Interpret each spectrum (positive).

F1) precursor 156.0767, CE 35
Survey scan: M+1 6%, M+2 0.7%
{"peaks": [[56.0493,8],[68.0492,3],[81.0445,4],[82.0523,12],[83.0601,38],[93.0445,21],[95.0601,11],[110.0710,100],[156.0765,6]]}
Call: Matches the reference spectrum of histidine. Formula C6H9N3O2, ion [M+H]+, structure NC(Cc1cnc[nH]1)C(=O)O. No standard was run, so an isomer is possible. Eluted at 9.1 min.
Peaks:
56.0493 C3H6N+
68.0492 C4H6N+ (loss of C2H4N2O2)
81.0445 C4H5N2+ from *Cc1cnc[nH]1
83.0601 C4H7N2+ from *Cc1cnc[nH]1
93.0445 C5H5N2+ (loss of CH5NO2)
95.0601 C5H7N2+ (loss of CH3NO2)
110.0710 C5H8N3+ histidine immonium
156.0765 precursor

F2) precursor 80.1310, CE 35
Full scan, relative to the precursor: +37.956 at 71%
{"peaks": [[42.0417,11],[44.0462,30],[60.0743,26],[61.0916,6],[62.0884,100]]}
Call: No annotation. Eluted at 9.1 min.

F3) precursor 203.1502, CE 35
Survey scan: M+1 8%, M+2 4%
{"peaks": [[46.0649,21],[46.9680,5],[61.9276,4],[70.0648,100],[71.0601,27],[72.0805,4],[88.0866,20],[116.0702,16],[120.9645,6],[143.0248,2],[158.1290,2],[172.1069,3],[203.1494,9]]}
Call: Likely formula C8H18N4O2 ([M+H]+, ion C8H19N4O2+). Eluted at 9.1 min.
Peaks:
46.0649 C2H8N+
70.0648 C4H8N+
71.0601 C3H7N2+
88.0866 C3H10N3+
116.0702 C5H10NO2+ (loss of C3H9N3)
203.1494 precursor

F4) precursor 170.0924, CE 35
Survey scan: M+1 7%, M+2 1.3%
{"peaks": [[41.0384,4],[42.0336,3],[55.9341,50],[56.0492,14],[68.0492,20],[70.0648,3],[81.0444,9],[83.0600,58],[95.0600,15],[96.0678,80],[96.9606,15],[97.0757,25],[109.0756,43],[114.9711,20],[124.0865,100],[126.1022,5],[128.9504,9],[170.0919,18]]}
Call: [M+H]+ of C7H11N3O2. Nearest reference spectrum 1-Methyl-L-histidine, Cn1cnc(CC(N)C(=O)O)c1; the fit is partial, so an isomer is as likely. Alternative with the same formula: 3-methylhistidine (Cn1cncc1CC(N)C(=O)O). Eluted at 9.1 min.
Peaks:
41.0384 C3H5+
42.0336 C2H4N+
56.0492 C3H6N+
68.0492 C4H6N+
70.0648 C4H8N+
81.0444 C4H5N2+ (loss of C3H7NO2)
83.0600 C4H7N2+ (loss of C3H5NO2)
95.0600 C5H7N2+ (loss of C2H5NO2)
97.0757 C5H9N2+ (loss of C2H3NO2)
109.0756 C6H9N2+ (loss of CH3NO2)
124.0865 C6H10N3+ (loss of CH2O2)
126.1022 C6H12N3+ (loss of CO2)
170.0919 precursor

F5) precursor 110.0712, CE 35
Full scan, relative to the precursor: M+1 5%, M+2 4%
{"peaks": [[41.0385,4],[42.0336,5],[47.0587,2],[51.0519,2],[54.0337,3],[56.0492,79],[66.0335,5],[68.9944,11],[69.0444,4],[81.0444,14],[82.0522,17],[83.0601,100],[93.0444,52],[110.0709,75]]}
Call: The ion is C5H8N3+. May be an in-source fragment. Eluted at 9.1 min.
Peaks:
42.0336 C2H4N+ (loss of C3H4N2)
56.0492 C3H6N+ (loss of C2H2N2)
66.0335 C4H4N+ (loss of CH4N2)
81.0444 C4H5N2+ (loss of CH3N)
83.0601 C4H7N2+ (loss of HCN)
93.0444 C5H5N2+ (loss of NH3)
110.0709 precursor

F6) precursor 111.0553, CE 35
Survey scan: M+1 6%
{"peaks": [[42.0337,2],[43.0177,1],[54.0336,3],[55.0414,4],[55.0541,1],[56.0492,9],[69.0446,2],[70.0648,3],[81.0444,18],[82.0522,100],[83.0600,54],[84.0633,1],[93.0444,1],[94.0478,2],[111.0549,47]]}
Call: Likely formula C5H6N2O ([M+H]+, ion C5H7N2O+). Eluted at 9.1 min.
Ranked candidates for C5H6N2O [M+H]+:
0.49 Imidazole-4-acetaldehyde, O=CCc1c[nH]cn1
0.51 not listed
Peaks:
56.0492 C3H6N+ (loss of C2HNO)
81.0444 C4H5N2+ (loss of CH2O)
83.0600 C4H7N2+ (loss of CO)
111.0549 precursor

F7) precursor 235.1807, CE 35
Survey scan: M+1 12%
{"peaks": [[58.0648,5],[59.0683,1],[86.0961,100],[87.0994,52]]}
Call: Likely formula C14H22N2O ([M+H]+, ion C14H23N2O+). Eluted at 9.1 min.
Peaks:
58.0648 C3H8N+
86.0961 C5H12N+

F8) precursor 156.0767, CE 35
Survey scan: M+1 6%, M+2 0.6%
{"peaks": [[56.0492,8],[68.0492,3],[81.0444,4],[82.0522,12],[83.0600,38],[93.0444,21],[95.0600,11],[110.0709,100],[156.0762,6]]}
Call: Neutral formula C6H9N3O2 ([M+H]+); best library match histidine, SMILES NC(Cc1cnc[nH]1)C(=O)O. Eluted at 9.1 min.
Peaks:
56.0492 C3H6N+
68.0492 C4H6N+ (loss of C2H4N2O2)
81.0444 C4H5N2+ from *Cc1cnc[nH]1
83.0600 C4H7N2+ from *Cc1cnc[nH]1
93.0444 C5H5N2+ (loss of CH5NO2)
95.0600 C5H7N2+ (loss of CH3NO2)
110.0709 C5H8N3+ histidine immonium
156.0762 precursor

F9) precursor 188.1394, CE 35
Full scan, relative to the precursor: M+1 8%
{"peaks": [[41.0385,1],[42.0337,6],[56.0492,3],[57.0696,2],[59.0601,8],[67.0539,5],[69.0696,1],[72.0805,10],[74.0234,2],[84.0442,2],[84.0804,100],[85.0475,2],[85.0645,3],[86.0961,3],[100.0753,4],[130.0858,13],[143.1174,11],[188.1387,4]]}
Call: C8H17N3O2, seen as [M+H]+. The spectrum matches NIL, CC(N)=NCCCCC(N)C(=O)O (MSI level 2). Regioisomers cannot be ruled out by MS2. Eluted at 9.2 min.
Peaks:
41.0385 C3H5+
42.0337 C2H4N+
56.0492 C3H6N+
57.0696 C4H9+
59.0601 C2H7N2+
67.0539 C5H7+
69.0696 C5H9+
84.0804 C5H10N+
85.0645 C5H9O+
86.0961 C5H12N+
130.0858 C6H12NO2+ from *CCCCC(N)C(=O)O
143.1174 C7H15N2O+ (loss of CH3NO)
188.1387 precursor

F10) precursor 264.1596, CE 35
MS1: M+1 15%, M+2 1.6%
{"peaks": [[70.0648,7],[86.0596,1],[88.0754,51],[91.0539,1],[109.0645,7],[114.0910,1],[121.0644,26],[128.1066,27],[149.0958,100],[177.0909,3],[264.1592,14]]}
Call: The ion is C15H22NO3+. Likely class: Organooxygen compounds. Eluted at 9.2 min.
Peaks:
70.0648 C4H8N+
88.0754 C4H10NO+
109.0645 C7H9O+
121.0644 C8H9O+
128.1066 C7H14NO+
149.0958 C10H13O+
264.1592 precursor

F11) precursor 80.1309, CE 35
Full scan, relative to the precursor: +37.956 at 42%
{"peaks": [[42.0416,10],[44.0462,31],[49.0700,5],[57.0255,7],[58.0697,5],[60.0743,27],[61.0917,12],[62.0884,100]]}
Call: Unassigned. Eluted at 9.2 min.

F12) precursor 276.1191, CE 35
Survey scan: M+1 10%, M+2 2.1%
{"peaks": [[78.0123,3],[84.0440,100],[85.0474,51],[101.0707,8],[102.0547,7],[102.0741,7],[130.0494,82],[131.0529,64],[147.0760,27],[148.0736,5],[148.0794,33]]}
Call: The ion is C10H18N3O6+. Likely class: Carboxylic acids and derivatives. Eluted at 9.2 min.
Peaks:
84.0440 C4H6NO+
101.0707 C4H9N2O+
102.0547 C4H8NO2+
130.0494 C5H8NO3+
147.0760 C5H11N2O3+

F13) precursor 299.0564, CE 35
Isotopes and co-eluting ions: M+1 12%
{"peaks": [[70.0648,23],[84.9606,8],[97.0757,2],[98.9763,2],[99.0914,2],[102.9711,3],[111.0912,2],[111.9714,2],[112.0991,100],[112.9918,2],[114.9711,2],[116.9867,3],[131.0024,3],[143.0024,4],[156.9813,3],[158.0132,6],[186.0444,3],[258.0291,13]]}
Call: Unassigned. Eluted at 9.2 min.

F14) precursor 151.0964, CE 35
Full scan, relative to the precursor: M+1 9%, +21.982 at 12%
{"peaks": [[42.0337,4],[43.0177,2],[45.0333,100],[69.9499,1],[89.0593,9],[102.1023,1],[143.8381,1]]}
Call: The ion is C6H15O4+. Eluted at 9.2 min.
Peaks:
45.0333 C2H5O+
89.0593 C4H9O2+ (loss of C2H6O2)

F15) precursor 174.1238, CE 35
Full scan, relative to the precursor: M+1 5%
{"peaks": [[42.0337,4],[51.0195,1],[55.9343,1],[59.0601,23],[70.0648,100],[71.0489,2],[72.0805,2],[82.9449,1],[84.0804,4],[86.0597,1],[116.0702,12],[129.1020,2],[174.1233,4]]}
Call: [M+H]+, C7H15N3O2, CC(N)=NCCCC(N)C(=O)O, NIO [level 2]. Eluted at 9.2 min.
Peaks:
42.0337 C2H4N+
59.0601 C2H7N2+
70.0648 C4H8N+
71.0489 C4H7O+
72.0805 C4H10N+
116.0702 C5H10NO2+ from *CCCC(N)C(=O)O
129.1020 C6H13N2O+ (loss of CH3NO)
174.1233 precursor

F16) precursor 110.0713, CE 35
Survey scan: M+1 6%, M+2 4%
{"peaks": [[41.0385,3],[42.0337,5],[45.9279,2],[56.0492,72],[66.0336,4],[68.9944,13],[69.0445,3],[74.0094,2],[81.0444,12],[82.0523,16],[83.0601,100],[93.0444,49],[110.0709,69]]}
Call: The ion is C5H8N3+. May be an in-source fragment. Eluted at 9.2 min.
Peaks:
42.0337 C2H4N+ (loss of C3H4N2)
56.0492 C3H6N+ (loss of C2H2N2)
66.0336 C4H4N+ (loss of CH4N2)
81.0444 C4H5N2+ (loss of CH3N)
83.0601 C4H7N2+ (loss of HCN)
93.0444 C5H5N2+ (loss of NH3)
110.0709 precursor

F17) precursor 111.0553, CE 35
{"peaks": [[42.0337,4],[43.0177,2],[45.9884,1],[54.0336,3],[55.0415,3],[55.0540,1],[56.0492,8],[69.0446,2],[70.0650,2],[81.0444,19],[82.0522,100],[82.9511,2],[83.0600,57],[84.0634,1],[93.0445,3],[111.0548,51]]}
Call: Likely formula C5H6N2O ([M+H]+, ion C5H7N2O+). Eluted at 9.2 min.
Ranked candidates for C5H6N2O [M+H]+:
0.49 Imidazole-4-acetaldehyde, O=CCc1c[nH]cn1
0.51 not listed
Peaks:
42.0337 C2H4N+ (loss of C3H3NO)
56.0492 C3H6N+ (loss of C2HNO)
81.0444 C4H5N2+ (loss of CH2O)
83.0600 C4H7N2+ (loss of CO)
111.0548 precursor

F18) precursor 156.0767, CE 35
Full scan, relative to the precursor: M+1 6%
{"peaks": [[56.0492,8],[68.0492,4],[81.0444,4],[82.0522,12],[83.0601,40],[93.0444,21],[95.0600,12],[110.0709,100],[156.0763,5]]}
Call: Putatively histidine (C6H9N3O2, [M+H]+): NC(Cc1cnc[nH]1)C(=O)O. Eluted at 9.2 min.
Peaks:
56.0492 C3H6N+
68.0492 C4H6N+ (loss of C2H4N2O2)
81.0444 C4H5N2+ from *Cc1cnc[nH]1
83.0601 C4H7N2+ from *Cc1cnc[nH]1
93.0444 C5H5N2+ (loss of CH5NO2)
95.0600 C5H7N2+ (loss of CH3NO2)
110.0709 C5H8N3+ histidine immonium
156.0763 precursor

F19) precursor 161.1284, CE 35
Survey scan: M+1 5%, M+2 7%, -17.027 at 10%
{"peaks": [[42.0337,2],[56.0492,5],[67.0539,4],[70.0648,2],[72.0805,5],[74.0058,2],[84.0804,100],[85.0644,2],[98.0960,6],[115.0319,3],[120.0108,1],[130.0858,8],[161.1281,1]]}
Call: Level 2: N-Methyllysine | C7H16N2O2 | [M+H]+ | CNCCCCC(N)C(=O)O. Eluted at 9.2 min.
Peaks:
42.0337 C2H4N+
56.0492 C3H6N+
67.0539 C5H7+ (loss of C2H10N2O2)
70.0648 C4H8N+ (loss of C3H9NO2)
84.0804 C5H10N+ (loss of C2H7NO2)
85.0644 C5H9O+ (loss of C2H8N2O)
98.0960 C6H12N+ (loss of CH5NO2)
130.0858 C6H12NO2+ (loss of CH5N)
161.1281 precursor

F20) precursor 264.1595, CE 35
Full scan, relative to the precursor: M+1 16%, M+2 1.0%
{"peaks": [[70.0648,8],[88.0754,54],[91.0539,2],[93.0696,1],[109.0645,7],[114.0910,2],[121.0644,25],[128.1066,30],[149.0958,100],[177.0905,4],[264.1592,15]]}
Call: The ion is C15H22NO3+. Eluted at 9.3 min.
Peaks:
70.0648 C4H8N+
88.0754 C4H10NO+
109.0645 C7H9O+
121.0644 C8H9O+
128.1066 C7H14NO+
149.0958 C10H13O+
264.1592 precursor

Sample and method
Organism: Homo sapiens
MS platform: Thermo Orbitrap Fusion Lumos Tribrid
This injection: treatment: CD19 CAR T cell therapy; material: bone marrow serum; time: day 28 after CAR T infusion; clinical group: leukemia, short-term responder to CD19 CAR T therapy; method: HILIC positive; outcome: Short term responders
Title: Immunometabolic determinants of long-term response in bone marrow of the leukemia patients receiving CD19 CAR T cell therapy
